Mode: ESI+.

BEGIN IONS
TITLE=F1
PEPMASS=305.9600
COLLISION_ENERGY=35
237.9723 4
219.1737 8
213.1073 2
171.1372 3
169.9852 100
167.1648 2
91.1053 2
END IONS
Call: No annotation. Eluted at 9.5 min.

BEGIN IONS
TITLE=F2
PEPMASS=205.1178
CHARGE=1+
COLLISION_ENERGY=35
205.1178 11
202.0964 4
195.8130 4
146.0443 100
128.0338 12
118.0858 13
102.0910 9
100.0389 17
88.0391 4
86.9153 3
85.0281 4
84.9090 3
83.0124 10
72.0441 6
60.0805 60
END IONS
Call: Ion formula C8H17N2O4+; adduct and structure open. Eluted at 9.5 min.
Assigned peaks: m/z 205.1178 C8H17N2O4+ (precursor) | m/z 146.0443 C5H8NO4+ (C3H9N lost) | m/z 128.0338 C5H6NO3+ (C3H11NO lost) | m/z 118.0858 C5H12NO2+ (C3H5NO2 lost) | m/z 102.0910 C5H12NO+ | m/z 100.0389 C4H6NO2+ | m/z 83.0124 C4H3O2+ | m/z 72.0441 C3H6NO+ | m/z 60.0805 C3H10N+

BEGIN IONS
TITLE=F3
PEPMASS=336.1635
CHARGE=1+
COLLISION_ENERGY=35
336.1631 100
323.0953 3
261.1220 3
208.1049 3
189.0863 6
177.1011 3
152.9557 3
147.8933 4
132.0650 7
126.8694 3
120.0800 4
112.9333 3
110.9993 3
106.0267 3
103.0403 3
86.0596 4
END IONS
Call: C13H23N5NaO4+; most likely C13H23N5O4 as [M+Na]+. No structure assigned. This ion alone may not settle the call. Eluted at 9.6 min.
Assigned peaks: m/z 336.1631 C13H23N5NaO4+ (precursor) | m/z 208.1049 C8H15N3NaO2+ | m/z 189.0863 C7H13N2O4+ | m/z 177.1011 C10H13N2O+ | m/z 132.0650 C5H10NO3+ | m/z 120.0800 C8H10N+ | m/z 103.0403 C7H5N+• | m/z 86.0596 C4H8NO+

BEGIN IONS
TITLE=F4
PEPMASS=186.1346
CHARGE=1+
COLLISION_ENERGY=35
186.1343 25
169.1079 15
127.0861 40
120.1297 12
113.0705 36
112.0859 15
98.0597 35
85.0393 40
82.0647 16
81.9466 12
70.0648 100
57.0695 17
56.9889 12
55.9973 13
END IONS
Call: C7H16N5O+; most likely C7H15N5O as [M+H]+. No structure assigned. Eluted at 9.6 min.
Assigned peaks: m/z 186.1343 C7H16N5O+ (precursor) | m/z 169.1079 C7H13N4O+ (NH3 lost) | m/z 127.0861 C6H11N2O+ (CH5N3 lost) | m/z 113.0705 C5H9N2O+ (C2H7N3 lost) | m/z 112.0859 C5H10N3+ (C2H6N2O lost) | m/z 98.0597 C5H8NO+ (C2H8N4 lost) | m/z 85.0393 C3H5N2O+ | m/z 82.0647 C5H8N+ | m/z 70.0648 C4H8N+ | m/z 57.0695 C4H9+
Chance of each structure for C7H15N5O [M+H]+: NC(N)=NCCCC1NCNC1=O (in silico) 11% | other 89%

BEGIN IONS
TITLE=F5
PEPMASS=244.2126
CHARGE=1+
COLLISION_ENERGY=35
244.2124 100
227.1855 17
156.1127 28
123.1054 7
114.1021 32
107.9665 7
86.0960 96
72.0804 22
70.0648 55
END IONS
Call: C11H26N5O+; most likely C11H25N5O as [M+H]+. No structure assigned. Class: Carboxylic acids and derivatives. Eluted at 9.7 min.
Assigned peaks: m/z 244.2124 C11H26N5O+ (precursor) | m/z 227.1855 C11H23N4O+ (NH3 lost) | m/z 156.1127 C7H14N3O+ (C4H12N2 lost) | m/z 114.1021 C5H12N3+ | m/z 86.0960 C5H12N+ | m/z 72.0804 C4H10N+ | m/z 70.0648 C4H8N+
Chance of each structure for C11H25N5O [M+H]+: CC(C)CC(N)C(=O)NCCCCNC(=N)N (in silico) 7% | CCC(C)C(N)C(=O)NCCCCNC(=N)N (in silico) 6% | other 87%

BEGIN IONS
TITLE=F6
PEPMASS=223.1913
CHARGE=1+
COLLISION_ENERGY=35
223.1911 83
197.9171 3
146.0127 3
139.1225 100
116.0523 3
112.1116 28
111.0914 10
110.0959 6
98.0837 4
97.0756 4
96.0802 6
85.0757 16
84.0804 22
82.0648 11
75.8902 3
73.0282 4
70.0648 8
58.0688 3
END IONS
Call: C12H23N4+; most likely C12H22N4 as [M+H]+. No structure assigned. Eluted at 9.7 min.
Assigned peaks: m/z 223.1911 C12H23N4+ (precursor) | m/z 139.1225 C8H15N2+ (C4H8N2 lost) | m/z 112.1116 C7H14N+ | m/z 111.0914 C6H11N2+ | m/z 110.0959 C7H12N+ | m/z 97.0756 C5H9N2+ | m/z 96.0802 C6H10N+ | m/z 85.0757 C4H9N2+ | m/z 84.0804 C5H10N+ | m/z 82.0648 C5H8N+ | m/z 70.0648 C4H8N+
Chance of each structure for C12H22N4 [M+H]+: CC(C)(C#N)NCCCCNC(C)(C)C#N 36% | CC1CN(CCCCC2(C)CN=CN2)C=N1 6% | CN1C=CN(CCCCN2C=CN(C)C2)C1 4% | other 54%

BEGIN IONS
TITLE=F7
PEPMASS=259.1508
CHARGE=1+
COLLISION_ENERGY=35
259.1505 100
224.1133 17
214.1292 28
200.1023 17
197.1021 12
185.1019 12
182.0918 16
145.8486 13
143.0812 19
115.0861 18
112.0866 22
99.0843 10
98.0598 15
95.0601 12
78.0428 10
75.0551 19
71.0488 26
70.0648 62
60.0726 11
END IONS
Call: C9H19N6O3+; most likely C9H18N6O3 as [M+H]+. No structure assigned. Eluted at 9.7 min.
Assigned peaks: m/z 259.1505 C9H19N6O3+ (precursor) | m/z 224.1133 C9H14N5O2+ (H2O + NH3 lost) | m/z 214.1292 C8H16N5O2+ (CH3NO lost) | m/z 200.1023 C8H14N3O3+ (CH5N3 lost) | m/z 197.1021 C8H13N4O2+ (CH6N2O lost) | m/z 185.1019 C7H13N4O2+ (C2H6N2O lost) | m/z 182.0918 C8H12N3O2+ (CH7N3O lost) | m/z 143.0812 C6H11N2O2+ | m/z 115.0861 C5H11N2O+ | m/z 112.0866 C5H10N3+ | m/z 98.0598 C5H8NO+ | m/z 95.0601 C5H7N2+ | m/z 75.0551 C2H7N2O+ | m/z 71.0488 C4H7O+ | m/z 70.0648 C4H8N+
Chance of each structure for C9H18N6O3 [M+H]+: NC(=O)C(CCCN=C(N)N)NC(=O)CNC=O 16% | NC(=O)CNC(=O)C(CCCN=C(N)N)NC=O (in silico) 14% | NCC(=O)NC(CCCN=C(N)N)C(=O)NC=O (in silico) 3% | other 67%

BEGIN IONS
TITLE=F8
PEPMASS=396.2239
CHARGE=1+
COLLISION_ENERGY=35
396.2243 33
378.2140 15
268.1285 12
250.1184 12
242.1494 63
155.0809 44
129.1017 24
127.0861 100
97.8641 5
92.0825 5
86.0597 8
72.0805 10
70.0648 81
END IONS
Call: C18H30N5O5+; most likely C18H29N5O5 as [M+H]+. No structure assigned. Eluted at 9.8 min.
Assigned peaks: m/z 396.2243 C18H30N5O5+ (precursor) | m/z 268.1285 C12H18N3O4+ | m/z 250.1184 C12H16N3O3+ | m/z 242.1494 C11H20N3O3+ | m/z 155.0809 C7H11N2O2+ | m/z 129.1017 C6H13N2O+ | m/z 127.0861 C6H11N2O+ | m/z 86.0597 C4H8NO+ | m/z 72.0805 C4H10N+ | m/z 70.0648 C4H8N+
Chance of each structure for C18H29N5O5 [M+H]+: NCC(=O)N1CCCC1C(=O)N1CC(O)CC1C(=O)NCC(=O)N1CCCC1 (in silico) 15% | other 85%

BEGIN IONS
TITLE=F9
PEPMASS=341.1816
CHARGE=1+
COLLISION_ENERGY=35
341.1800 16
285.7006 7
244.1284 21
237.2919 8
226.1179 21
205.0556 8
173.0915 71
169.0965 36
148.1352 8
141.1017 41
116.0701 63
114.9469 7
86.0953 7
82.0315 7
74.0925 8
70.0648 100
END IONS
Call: C15H25N4O5+; most likely C15H24N4O5 as [M+H]+. No structure assigned. Eluted at 9.8 min.
Assigned peaks: m/z 341.1800 C15H25N4O5+ (precursor) | m/z 244.1284 C10H18N3O4+ (C5H7NO lost) | m/z 226.1179 C10H16N3O3+ | m/z 205.0556 C5H9N4O5+ | m/z 173.0915 C7H13N2O3+ | m/z 169.0965 C8H13N2O2+ | m/z 141.1017 C7H13N2O+ | m/z 116.0701 C5H10NO2+ | m/z 86.0953 C5H12N+ | m/z 70.0648 C4H8N+
Chance of each structure for C15H24N4O5 [M+H]+: CC(NC(=O)C1CCCN1)C(=O)NCC(=O)N1CCCC1C(=O)O (in silico) 23% | other 77%

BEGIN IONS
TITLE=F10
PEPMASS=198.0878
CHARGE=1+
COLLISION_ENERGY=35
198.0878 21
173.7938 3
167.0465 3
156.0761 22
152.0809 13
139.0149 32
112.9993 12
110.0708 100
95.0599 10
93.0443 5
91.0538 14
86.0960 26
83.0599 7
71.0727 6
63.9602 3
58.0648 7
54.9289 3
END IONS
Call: C8H12N3O3+; most likely C8H11N3O3 as [M+H]+. No structure assigned. Class: Carboxylic acids and derivatives. Eluted at 9.9 min.
Assigned peaks: m/z 198.0878 C8H12N3O3+ (precursor) | m/z 156.0761 C6H10N3O2+ (C2H2O lost) | m/z 152.0809 C7H10N3O+ (CH2O2 lost) | m/z 110.0708 C5H8N3+ (C3H4O3 lost) | m/z 95.0599 C5H7N2+ | m/z 93.0443 C5H5N2+ | m/z 91.0538 C7H7+ | m/z 86.0960 C5H12N+ | m/z 83.0599 C4H7N2+ | m/z 58.0648 C3H8N+
Chance of each structure for C8H11N3O3 [M+H]+: N-Acetylhistidine, CC(=O)NC(Cc1cnc[nH]1)C(=O)O 33% | other 67%

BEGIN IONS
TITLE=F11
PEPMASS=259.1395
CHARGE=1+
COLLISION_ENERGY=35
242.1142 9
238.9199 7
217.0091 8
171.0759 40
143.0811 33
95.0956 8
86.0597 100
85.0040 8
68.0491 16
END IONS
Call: C10H19N4O4+; most likely C10H18N4O4 as [M+H]+. No structure assigned. Class: Carboxylic acids and derivatives. Eluted at 9.9 min.
Assigned peaks: m/z 171.0759 C7H11N2O3+ (C3H8N2O lost) | m/z 143.0811 C6H11N2O2+ | m/z 86.0597 C4H8NO+ | m/z 68.0491 C4H6N+
Chance of each structure for C10H18N4O4 [M+H]+: CC(NC(=O)C1CC(O)CN1C(=O)CN)C(N)=O (in silico) 14% | CC(NC(=O)CNC(=O)C1CC(O)CN1)C(N)=O (in silico) 4% | other 82%

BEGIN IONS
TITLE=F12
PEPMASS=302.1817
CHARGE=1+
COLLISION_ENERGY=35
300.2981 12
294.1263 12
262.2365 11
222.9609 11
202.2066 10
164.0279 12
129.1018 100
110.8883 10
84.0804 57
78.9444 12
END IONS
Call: Ion formula C12H24N5O4+; adduct and structure open. This ion alone may not settle the call. Eluted at 9.9 min.
Assigned peaks: m/z 129.1018 C6H13N2O+ | m/z 84.0804 C5H10N+

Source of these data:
Organism: Homo sapiens
Mass spectrometer: Obitrap ID-X Tribrid
Sample: time: 2-10 days (fresh, pre-placement); material: tibial bone; method: HILIC, positive ESI, metabolomics; decomposition stage: Fresh; clinical group: deceased body donor
Project: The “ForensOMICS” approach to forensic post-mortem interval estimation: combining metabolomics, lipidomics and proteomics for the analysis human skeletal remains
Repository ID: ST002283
